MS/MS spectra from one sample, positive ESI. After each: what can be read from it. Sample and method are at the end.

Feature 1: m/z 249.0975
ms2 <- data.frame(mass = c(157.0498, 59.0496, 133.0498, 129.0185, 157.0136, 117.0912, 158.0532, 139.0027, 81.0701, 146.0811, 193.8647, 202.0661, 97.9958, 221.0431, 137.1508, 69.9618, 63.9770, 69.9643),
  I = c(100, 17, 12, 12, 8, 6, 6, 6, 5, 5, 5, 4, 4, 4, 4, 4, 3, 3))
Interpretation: Ion C10H17O7+, likely [M+H]+ of C10H16O7; structure open. Observed at 2.7 min.
Chance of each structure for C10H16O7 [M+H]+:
  5-ethoxy-3-ethoxycarbonyl-3-hydroxy-5-oxopentanoic acid, CCOC(=O)CC(O)(CC(=O)O)C(=O)OCC: 0.17
  CCOC(=O)CC(O)(CC(=O)OCC)C(=O)O: 0.16
  something else: 0.67
Peak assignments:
  157.0498 = C7H9O4+ loss of C3H8O3
  133.0498 = C5H9O4+
  129.0185 = C5H5O4+
  117.0912 = C6H13O2+
  81.0701 = C6H9+
  59.0496 = C3H7O+

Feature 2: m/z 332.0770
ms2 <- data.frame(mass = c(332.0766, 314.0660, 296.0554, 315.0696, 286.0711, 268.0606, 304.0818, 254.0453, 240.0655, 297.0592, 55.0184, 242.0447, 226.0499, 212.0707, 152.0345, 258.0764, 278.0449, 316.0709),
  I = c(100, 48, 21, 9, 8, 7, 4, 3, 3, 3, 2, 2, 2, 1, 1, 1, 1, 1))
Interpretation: The ion is C16H14NO7+. Observed at 2.8 min.
Peak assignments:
  332.0766 = C16H14NO7+ (precursor)
  314.0660 = C16H12NO6+ loss of H2O
  304.0818 = C15H14NO6+ loss of CO
  296.0554 = C16H10NO5+ loss of 2 H2O
  286.0711 = C15H12NO5+ loss of CH2O2
  268.0606 = C15H10NO4+ loss of CH2O2 + H2O
  254.0453 = C14H8NO4+ loss of C2H6O3
  240.0655 = C14H10NO3+ loss of C2H4O4
  55.0184 = C3H3O+

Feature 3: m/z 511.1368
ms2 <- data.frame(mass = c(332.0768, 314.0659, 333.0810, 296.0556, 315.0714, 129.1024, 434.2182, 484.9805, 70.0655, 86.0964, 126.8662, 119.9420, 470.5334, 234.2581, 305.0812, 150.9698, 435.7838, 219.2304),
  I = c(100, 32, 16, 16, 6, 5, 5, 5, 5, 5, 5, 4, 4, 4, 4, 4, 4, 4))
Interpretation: No confident match or formula. Observed at 2.9 min.

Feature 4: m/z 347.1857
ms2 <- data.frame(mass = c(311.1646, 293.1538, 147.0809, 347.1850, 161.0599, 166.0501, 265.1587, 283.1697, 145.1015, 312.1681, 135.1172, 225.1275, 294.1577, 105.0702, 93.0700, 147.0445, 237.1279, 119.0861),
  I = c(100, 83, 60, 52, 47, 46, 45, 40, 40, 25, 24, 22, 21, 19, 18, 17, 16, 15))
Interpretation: The ion is best explained as C20H27O5+. Observed at 2.9 min.
Peak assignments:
  347.1850 = C20H27O5+ (precursor)
  311.1646 = C20H23O3+ loss of 2 H2O
  293.1538 = C20H21O2+ loss of 3 H2O
  283.1697 = C19H23O2+ loss of CH2O2 + H2O
  265.1587 = C19H21O+ loss of CH6O4
  237.1279 = C17H17O+
  225.1275 = C16H17O+
  161.0599 = C10H9O2+
  147.0809 = C10H11O+
  147.0445 = C9H7O2+
  145.1015 = C11H13+
  135.1172 = C10H15+
  119.0861 = C9H11+
  105.0702 = C8H9+
  93.0700 = C7H9+

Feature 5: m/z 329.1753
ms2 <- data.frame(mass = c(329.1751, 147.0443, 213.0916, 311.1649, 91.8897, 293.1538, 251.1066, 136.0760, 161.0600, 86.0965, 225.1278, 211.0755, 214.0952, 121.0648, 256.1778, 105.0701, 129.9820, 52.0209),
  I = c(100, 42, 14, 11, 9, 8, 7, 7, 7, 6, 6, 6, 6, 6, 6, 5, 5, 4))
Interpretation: Precursor ion composition C20H25O4+; no structure assigned. Observed at 3.0 min.
Peak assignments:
  329.1751 = C20H25O4+ (precursor)
  311.1649 = C20H23O3+ loss of H2O
  293.1538 = C20H21O2+ loss of 2 H2O
  251.1066 = C17H15O2+ loss of C3H10O2
  225.1278 = C16H17O+
  213.0916 = C14H13O2+
  211.0755 = C14H11O2+
  161.0600 = C10H9O2+
  147.0443 = C9H7O2+
  121.0648 = C8H9O+
  105.0701 = C8H9+

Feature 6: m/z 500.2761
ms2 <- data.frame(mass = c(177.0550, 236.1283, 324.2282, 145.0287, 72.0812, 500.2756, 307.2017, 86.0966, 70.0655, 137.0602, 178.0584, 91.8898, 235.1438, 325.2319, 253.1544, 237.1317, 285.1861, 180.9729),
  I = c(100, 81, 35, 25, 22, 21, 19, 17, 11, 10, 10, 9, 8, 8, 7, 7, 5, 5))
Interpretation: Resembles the [M+H]+ spectrum of Di-feruloyl-spermidine (COc1cc(C=CC(=O)NCCCCNCCCNC(=O)C=Cc2ccc(O)c(OC)c2)ccc1O, m/z 498.2599); the precursor differs by +H2. (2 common, 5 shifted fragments) So [M+H]+ of C27H37N3O6. The formula is firmer than the structure. Observed at 2.8 min.
Peak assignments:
  500.2756 = C27H38N3O6+ (precursor)
  324.2282 = C17H30N3O3+
  307.2017 = C17H27N2O3+
  236.1283 = C13H18NO3+
  177.0550 = C10H9O3+
  145.0287 = C9H5O2+

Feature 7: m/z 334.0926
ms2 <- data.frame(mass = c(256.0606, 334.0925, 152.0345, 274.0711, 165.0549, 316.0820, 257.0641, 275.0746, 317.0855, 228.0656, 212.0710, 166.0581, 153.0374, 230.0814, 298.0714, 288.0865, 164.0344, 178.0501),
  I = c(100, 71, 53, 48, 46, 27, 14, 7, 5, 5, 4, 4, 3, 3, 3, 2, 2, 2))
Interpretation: Ion C16H16NO7+, likely [M+H]+ of C16H15NO7; structure open. Observed at 2.9 min.
Peak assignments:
  334.0925 = C16H16NO7+ (precursor)
  316.0820 = C16H14NO6+ loss of H2O
  274.0711 = C14H12NO5+ loss of C2H4O2
  256.0606 = C14H10NO4+ loss of C2H6O3
  228.0656 = C13H10NO3+
  212.0710 = C13H10NO2+
  165.0549 = C9H9O3+
  152.0345 = C7H6NO3+

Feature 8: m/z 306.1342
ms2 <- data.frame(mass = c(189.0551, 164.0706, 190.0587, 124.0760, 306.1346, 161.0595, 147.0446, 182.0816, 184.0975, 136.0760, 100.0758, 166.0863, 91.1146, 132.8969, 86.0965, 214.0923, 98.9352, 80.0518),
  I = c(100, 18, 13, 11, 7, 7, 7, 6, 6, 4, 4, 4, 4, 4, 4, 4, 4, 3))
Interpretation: Ion C16H20NO5+, likely [M+H]+ of C16H19NO5; structure open. Observed at 2.9 min.
Chance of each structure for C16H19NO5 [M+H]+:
  CC(C)C(NC(=O)C=CC=Cc1ccc(O)c(O)c1)C(=O)O (in silico): 0.15
  CC(C)C(NC(=O)C=CC=Cc1cc(O)cc(O)c1)C(=O)O (in silico): 0.06
  something else: 0.79
Peak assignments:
  306.1346 = C16H20NO5+ (precursor)
  189.0551 = C11H9O3+
  184.0975 = C9H14NO3+
  182.0816 = C9H12NO3+
  166.0863 = C9H12NO2+
  164.0706 = C9H10NO2+
  161.0595 = C10H9O2+
  147.0446 = C9H7O2+
  136.0760 = C8H10NO+
  124.0760 = C7H10NO+
  100.0758 = C5H10NO+

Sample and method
Organism or sample type: Homo sapiens
Mass spectrometer: Q Exactive
Preparation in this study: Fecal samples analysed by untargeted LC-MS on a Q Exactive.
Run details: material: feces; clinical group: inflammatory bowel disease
Title: IBD Stool Samples Metabolomics
